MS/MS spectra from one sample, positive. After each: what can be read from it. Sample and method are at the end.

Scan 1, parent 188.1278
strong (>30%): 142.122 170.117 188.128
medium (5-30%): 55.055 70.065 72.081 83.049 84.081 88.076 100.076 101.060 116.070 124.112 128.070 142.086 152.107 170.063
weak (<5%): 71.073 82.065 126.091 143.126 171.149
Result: Ion C9H18NO3+, likely [M+H]+ of C9H17NO3; structure open. Retention time: 0.3 min.

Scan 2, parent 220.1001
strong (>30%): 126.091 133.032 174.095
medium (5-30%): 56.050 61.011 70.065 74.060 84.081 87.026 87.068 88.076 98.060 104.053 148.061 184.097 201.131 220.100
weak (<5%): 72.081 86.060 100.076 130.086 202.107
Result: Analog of Methionine (CSCCC(N)C(=O)O); mass difference +70.0419, +C4H6O. (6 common, 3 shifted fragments) Ion C9H18NO3S+, neutral C9H17NO3S. The link is tentative. Retention time: 0.4 min.

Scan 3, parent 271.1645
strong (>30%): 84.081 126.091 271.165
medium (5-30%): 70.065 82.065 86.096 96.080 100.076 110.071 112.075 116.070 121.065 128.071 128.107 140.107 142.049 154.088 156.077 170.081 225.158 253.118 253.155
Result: Ion C13H23N2O4+, likely [M+H]+ of C13H22N2O4; structure open. Likely class: Carboxylic acids and derivatives. Retention time: 0.5 min.
Chance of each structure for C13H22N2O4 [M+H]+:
- 14% CC(=O)N1CCCC(C(=O)NC(C(=O)O)C(C)C)C1
- 86% other

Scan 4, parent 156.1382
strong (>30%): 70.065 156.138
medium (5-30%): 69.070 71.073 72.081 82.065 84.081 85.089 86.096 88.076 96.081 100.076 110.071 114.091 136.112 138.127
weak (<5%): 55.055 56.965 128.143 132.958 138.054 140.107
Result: Ion formula C9H18NO+; adduct and structure open. Retention time: 0.5 min.

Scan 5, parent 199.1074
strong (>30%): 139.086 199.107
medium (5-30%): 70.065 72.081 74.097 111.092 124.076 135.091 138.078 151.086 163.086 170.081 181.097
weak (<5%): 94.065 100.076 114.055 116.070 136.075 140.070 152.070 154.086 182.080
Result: Fragments: 151.086 C8H11N2O+, 139.086 C7H11N2O+, 135.091 C8H11N2+, 72.081 C4H10N+. Ion C9H15N2O3+, likely [M+H]+ of C9H14N2O3; structure open. Retention time: 0.5 min.

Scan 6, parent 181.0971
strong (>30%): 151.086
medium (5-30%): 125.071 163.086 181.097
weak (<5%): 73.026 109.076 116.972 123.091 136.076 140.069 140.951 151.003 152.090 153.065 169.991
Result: Ion formula C9H13N2O2+; adduct and structure open. Retention time: 2.2 min.

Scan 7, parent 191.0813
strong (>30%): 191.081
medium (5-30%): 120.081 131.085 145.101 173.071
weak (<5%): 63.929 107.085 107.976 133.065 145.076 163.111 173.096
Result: Ion formula probably C10H11N2O2+. Possibly formed in the source. Retention time: 2.9 min.

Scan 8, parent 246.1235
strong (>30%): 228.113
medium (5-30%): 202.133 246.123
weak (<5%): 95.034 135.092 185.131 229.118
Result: Ion C13H16N3O2+, likely [M+H]+ of C13H15N3O2; structure open. Retention time: 3.2 min.

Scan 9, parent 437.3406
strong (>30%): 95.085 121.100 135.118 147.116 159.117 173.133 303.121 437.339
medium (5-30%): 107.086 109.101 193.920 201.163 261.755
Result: Ion formula C30H45O2+; adduct and structure open. Retention time: 6.1 min.

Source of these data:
Source: Mus musculus
Mass spectrometer: Q Exactive
Study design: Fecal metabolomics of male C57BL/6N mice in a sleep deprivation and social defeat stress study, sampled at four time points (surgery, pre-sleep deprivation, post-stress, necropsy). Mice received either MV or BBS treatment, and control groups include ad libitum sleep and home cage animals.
This injection: sleep: sleep deprivation; latitude and longitude as deposited: 42.06 N, 87.67 W; material: stool; treatment: MV; time: surgery; extract: methanol-water (1:1); method: C18 reverse phase, positive mode, Q Exactive; strain: C57BL/6N
Study: ONR Primary - Stool
